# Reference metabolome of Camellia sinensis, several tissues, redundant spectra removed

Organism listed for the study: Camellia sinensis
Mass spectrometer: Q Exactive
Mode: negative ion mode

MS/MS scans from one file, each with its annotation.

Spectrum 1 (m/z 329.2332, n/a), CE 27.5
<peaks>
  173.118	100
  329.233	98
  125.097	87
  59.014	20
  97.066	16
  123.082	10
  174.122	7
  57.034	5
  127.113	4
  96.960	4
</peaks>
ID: Likely formula C18H34O5 ([M-H]-, ion C18H33O5-).
Chance of each structure for C18H34O5 [M-H]-: 9-(9-hydroxynonanoyloxy)nonanoic acid, O=C(O)CCCCCCCCOC(=O)CCCCCCCCO, p=0.35; 9-(9-hydroxynonoxy)-9-oxononanoic acid, O=C(O)CCCCCCCC(=O)OCCCCCCCCCO, p=0.08; 8-(5-octyl-1,2,4-trioxolan-3-yl)octanoic acid, CCCCCCCCC1OOC(CCCCCCCC(=O)O)O1, p=0.05; none of these, p=0.52

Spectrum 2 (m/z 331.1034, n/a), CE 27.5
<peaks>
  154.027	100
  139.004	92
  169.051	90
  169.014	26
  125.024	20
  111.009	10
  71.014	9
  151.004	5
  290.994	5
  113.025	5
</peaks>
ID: Fragment formulas: 169.051 C8H9O4-, 169.014 C7H5O5-. The ion is C14H19O9-. Class: Organooxygen compounds.

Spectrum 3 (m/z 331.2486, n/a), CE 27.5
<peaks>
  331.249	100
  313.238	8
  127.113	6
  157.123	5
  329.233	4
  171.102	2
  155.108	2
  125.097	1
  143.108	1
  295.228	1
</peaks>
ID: The ion is C18H35O5-. Class: Fatty Acyls.

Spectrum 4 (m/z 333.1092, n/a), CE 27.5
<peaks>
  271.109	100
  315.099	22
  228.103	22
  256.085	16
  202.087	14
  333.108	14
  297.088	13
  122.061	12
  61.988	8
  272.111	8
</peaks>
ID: The ion is C16H17N2O6-.

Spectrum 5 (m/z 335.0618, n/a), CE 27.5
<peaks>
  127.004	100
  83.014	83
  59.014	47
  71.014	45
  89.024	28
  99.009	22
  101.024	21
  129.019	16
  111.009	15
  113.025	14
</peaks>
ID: Likely formula C12H16O11 ([M-H]-, ion C12H15O11-).

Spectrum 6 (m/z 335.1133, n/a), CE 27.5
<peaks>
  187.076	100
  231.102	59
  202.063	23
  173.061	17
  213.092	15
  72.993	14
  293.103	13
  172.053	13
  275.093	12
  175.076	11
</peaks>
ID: Assigned ions: 293.103 C15H17O6-, 231.102 C14H15O3-, 213.092 C14H13O2-, 187.076 C12H11O2-, 173.061 C11H9O2-, 72.993 C2HO3-. The ion is C17H19O7-.

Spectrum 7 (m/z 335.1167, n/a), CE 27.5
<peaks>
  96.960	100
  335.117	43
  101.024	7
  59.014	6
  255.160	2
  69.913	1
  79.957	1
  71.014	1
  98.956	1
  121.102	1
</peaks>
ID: The ion is C14H23O7S-.

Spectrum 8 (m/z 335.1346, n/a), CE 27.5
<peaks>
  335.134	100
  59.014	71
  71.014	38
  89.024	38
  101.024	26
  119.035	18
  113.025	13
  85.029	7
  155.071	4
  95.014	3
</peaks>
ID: Main product ions: 119.035 C4H7O4-, 113.025 C5H5O3-, 101.024 C4H5O3-, 89.024 C3H5O3-, 71.014 C3H3O2-, 59.014 C2H3O2-. The ion is C14H23O9-.

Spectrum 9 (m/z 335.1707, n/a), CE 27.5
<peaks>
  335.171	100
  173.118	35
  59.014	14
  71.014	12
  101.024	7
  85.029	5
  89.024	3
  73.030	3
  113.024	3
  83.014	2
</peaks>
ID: Peaks explained: 173.118 C9H17O3-, 101.024 C4H5O3-, 89.024 C3H5O3-, 85.029 C4H5O2-, 71.014 C3H3O2-, 59.014 C2H3O2-. Likely formula C15H28O8 ([M-H]-, ion C15H27O8-).
Chance of each structure for C15H28O8 [M-H]-: O=C(O)CCCCCCCCOC1OC(CO)C(O)C(O)C1O (in silico), p=0.16; none of these, p=0.84

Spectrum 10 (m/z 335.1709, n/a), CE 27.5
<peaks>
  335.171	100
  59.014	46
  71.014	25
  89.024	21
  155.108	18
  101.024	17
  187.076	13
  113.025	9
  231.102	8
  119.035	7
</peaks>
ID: Likely formula C15H28O8 ([M-H]-, ion C15H27O8-).

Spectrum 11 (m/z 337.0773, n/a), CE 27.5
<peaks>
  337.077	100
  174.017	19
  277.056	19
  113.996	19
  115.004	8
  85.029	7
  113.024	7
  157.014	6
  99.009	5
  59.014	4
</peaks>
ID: Putatively ascorbyl glucoside (C12H18O11, [M-H]-): O=C1OC(C(O)CO)C(O)=C1OC1OC(CO)C(O)C(O)C1O A positional isomer or stereoisomer could give the same spectrum.

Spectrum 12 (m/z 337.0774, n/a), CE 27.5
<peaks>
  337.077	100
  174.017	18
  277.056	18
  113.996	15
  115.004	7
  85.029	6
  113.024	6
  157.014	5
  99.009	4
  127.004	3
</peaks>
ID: Neutral formula C12H18O11 ([M-H]-); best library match ascorbyl glucoside, SMILES O(C1=C(O)C(C(O)CO)OC1=O)C1OC(CO)C(O)C(O)C1O. Isomers are not excluded.

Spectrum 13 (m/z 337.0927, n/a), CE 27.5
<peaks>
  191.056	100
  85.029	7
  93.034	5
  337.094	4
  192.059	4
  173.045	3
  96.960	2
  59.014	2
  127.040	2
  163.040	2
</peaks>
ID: Neutral losses: C9H6O2 (a coumaroyl unit) to 191.056. Diagnostic: 191.056 quinate. Tentative: 1,3,4-trihydroxy-5-[(E)-3-(4-hydroxyphenyl)prop-2-enoyl]oxycyclohexane-1-carboxylic acid (C16H18O8, [M-H]-), Oc1ccc(C=CC(=O)OC2CC(O)(C(=O)O)CC(O)C2O)cc1, or a close isomer.

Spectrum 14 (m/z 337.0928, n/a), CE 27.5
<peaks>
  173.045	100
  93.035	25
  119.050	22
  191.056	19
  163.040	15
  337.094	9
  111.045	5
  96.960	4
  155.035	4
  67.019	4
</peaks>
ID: Fragment formulas: 173.045 C7H9O5-, 93.035 C6H5O-. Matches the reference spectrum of 4-P-Coumaroylquinic acid. Formula C16H18O8, ion [M-H]-, structure O=C(C=Cc1ccc(O)cc1)OC1C(O)CC(O)(C(=O)O)CC1O.

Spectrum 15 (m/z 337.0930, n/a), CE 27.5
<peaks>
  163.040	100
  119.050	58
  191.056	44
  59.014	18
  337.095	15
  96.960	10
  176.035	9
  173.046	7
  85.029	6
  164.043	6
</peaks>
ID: Losses: C9H6O2 (a coumaroyl unit) to 191.056. Diagnostic: 191.056 quinate, 163.040 coumarate. [M-H]- of 1,3,4-trihydroxy-5-[(E)-3-(4-hydroxyphenyl)prop-2-enoyl]oxycyclohexane-1-carboxylic acid (C16H18O8); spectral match. O=C(O)C1(O)CC(O)C(O)C(OC(=O)C=Cc2ccc(O)cc2)C1

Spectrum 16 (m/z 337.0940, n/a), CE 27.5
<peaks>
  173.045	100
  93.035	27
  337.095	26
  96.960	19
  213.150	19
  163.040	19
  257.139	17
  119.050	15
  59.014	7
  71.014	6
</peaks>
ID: Level 3: C16H18O8 | [M-H]- | 4-P-Coumaroylquinic acid or isomer | O=C(C=Cc1ccc(O)cc1)OC1C(O)CC(O)(C(=O)O)CC1O

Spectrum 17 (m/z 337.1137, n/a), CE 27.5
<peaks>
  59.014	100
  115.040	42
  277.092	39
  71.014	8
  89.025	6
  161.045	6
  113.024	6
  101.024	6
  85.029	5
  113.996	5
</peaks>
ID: Fragment formulas: 277.092 C11H17O8-, 161.045 C6H9O5-, 115.040 C5H7O3-, 89.025 C3H5O3-, 71.014 C3H3O2-, 59.014 C2H3O2-. The ion is C13H21O10-.

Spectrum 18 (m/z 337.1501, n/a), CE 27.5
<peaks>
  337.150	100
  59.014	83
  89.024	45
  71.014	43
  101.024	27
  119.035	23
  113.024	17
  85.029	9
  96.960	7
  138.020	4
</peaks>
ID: Fragments: 89.024 C3H5O3-, 71.014 C3H3O2-, 59.014 C2H3O2-. The ion is C14H25O9-.

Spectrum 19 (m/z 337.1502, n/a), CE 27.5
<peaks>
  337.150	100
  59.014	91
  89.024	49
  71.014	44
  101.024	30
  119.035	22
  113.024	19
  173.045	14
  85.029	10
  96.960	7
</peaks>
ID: Fragments: 89.024 C3H5O3-, 71.014 C3H3O2-, 59.014 C2H3O2-. Likely formula C14H26O9 ([M-H]-, ion C14H25O9-).

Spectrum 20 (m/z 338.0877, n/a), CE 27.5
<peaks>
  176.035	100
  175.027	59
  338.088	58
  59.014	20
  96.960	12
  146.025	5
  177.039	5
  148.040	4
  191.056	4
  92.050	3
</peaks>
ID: Likely formula C15H17NO8 ([M-H]-, ion C15H16NO8-).
Chance of each structure for C15H17NO8 [M-H]-: O=c1[nH]c2ccccc2c(O)c1OC1OC(CO)C(O)C(O)C1O (in silico), p=0.09; O=c1[nH]c2ccccc2c(OC2OC(CO)C(O)C(O)C2O)c1O, p=0.08; none of these, p=0.83

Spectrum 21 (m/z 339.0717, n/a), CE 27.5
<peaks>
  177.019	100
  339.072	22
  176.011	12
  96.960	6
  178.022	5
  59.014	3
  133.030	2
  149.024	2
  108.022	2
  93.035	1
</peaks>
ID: Assigned ions: 177.019 C9H5O4-, 133.030 C8H5O2-. Putatively Esculin (C15H16O9, [M-H]-): O=c1ccc2cc(OC3OC(CO)C(O)C(O)C3O)c(O)cc2o1 The isomer Daphnetin-8-glucoside (O=c1ccc2ccc(O)c(OC3OC(CO)C(O)C(O)C3O)c2o1) fits about as well.

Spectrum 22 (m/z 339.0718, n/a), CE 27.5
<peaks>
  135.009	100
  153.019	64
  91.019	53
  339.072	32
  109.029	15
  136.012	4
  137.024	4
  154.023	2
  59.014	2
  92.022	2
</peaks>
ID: Main product ions: 153.019 C7H5O4-, 109.029 C6H5O2-. Likely formula C15H16O9 ([M-H]-, ion C15H15O9-).

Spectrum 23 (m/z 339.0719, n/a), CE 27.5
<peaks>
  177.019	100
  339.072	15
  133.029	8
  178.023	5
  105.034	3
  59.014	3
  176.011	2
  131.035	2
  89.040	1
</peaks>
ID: Neutral losses: C6H10O5 (an anhydrohexose) to 177.019. C15H16O9, seen as [M-H]-. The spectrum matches Esculin, O=c1ccc2cc(OC3OC(CO)C(O)C(O)C3O)c(O)cc2o1 (MSI level 2). The isomer Cichoriin (O=c1ccc2cc(O)c(OC3OC(CO)C(O)C(O)C3O)cc2o1) fits about as well.

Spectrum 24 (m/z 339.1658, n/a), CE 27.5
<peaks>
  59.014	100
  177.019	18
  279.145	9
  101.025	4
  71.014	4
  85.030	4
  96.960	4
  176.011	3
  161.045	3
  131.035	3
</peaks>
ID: Likely formula C12H24O7 ([M+CH3COO]-, ion C14H27O9-).

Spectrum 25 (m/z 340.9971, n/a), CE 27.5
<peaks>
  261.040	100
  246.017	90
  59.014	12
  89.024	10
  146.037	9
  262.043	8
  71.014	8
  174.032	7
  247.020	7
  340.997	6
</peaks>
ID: Likely formula C13H10O9S ([M-H]-, ion C13H9O9S-).

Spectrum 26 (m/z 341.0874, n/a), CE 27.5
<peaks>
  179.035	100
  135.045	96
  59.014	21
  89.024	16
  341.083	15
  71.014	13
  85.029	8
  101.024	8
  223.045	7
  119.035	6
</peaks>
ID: Likely formula C15H18O9 ([M-H]-, ion C15H17O9-).

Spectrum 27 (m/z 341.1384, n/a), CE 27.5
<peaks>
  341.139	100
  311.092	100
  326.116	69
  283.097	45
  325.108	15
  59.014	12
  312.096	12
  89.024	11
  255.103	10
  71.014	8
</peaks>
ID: Peaks explained: 325.108 C19H17O5-, 311.092 C18H15O5-, 283.097 C17H15O4-. Likely formula C20H22O5 ([M-H]-, ion C20H21O5-).

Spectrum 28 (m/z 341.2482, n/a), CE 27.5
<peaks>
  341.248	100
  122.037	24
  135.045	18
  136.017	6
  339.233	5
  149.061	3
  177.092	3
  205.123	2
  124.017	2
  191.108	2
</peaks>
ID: Assigned ions: 205.123 C13H17O2-, 191.108 C12H15O2-, 177.092 C11H13O2-, 149.061 C9H9O2-, 135.045 C8H7O2-. Likely formula C23H34O2 ([M-H]-, ion C23H33O2-). Class: Phenols.
Chance of each structure for C23H34O2 [M-H]-: 5-((8Z,11Z,14Z)-heptadeca-8,11,14-trien-1-yl)resorcinol, CCC=CCC=CCC=CCCCCCCCc1cc(O)cc(O)c1, p=0.08; 3-heptadeca-8,11,14-trienylbenzene-1,2-diol, CCC=CCC=CCC=CCCCCCCCc1cccc(O)c1O, p=0.06; none of these, p=0.86

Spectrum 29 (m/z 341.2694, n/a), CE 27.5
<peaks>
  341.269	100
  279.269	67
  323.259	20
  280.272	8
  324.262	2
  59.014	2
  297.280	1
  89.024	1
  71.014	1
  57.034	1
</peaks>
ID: Main product ions: 323.259 C20H35O3-, 279.269 C19H35O-. Likely formula C20H38O4 ([M-H]-, ion C20H37O4-).
Chance of each structure for C20H38O4 [M-H]-: Eicosanedioic acid, O=C(O)CCCCCCCCCCCCCCCCCCC(=O)O, p=0.29; 2,6,10,14-tetramethylhexadecanedioic acid, CC(CCCC(C)CCCC(C)C(=O)O)CCCC(C)CC(=O)O, p=0.08; none of these, p=0.63

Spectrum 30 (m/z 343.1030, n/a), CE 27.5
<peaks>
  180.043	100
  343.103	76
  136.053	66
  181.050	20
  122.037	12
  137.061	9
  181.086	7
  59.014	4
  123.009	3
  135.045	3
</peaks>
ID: Level 3: related to the [M-H]- ion of gentisic acid 5-O-beta-glucoside, O=C(O)c1cc(OC2OC(CO)C(O)C(O)C2O)ccc1O, with +C2H4 (+28.0313 Da). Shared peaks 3, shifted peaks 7. That gives C15H20O9 ([M-H]-). The formula is firmer than the structure.
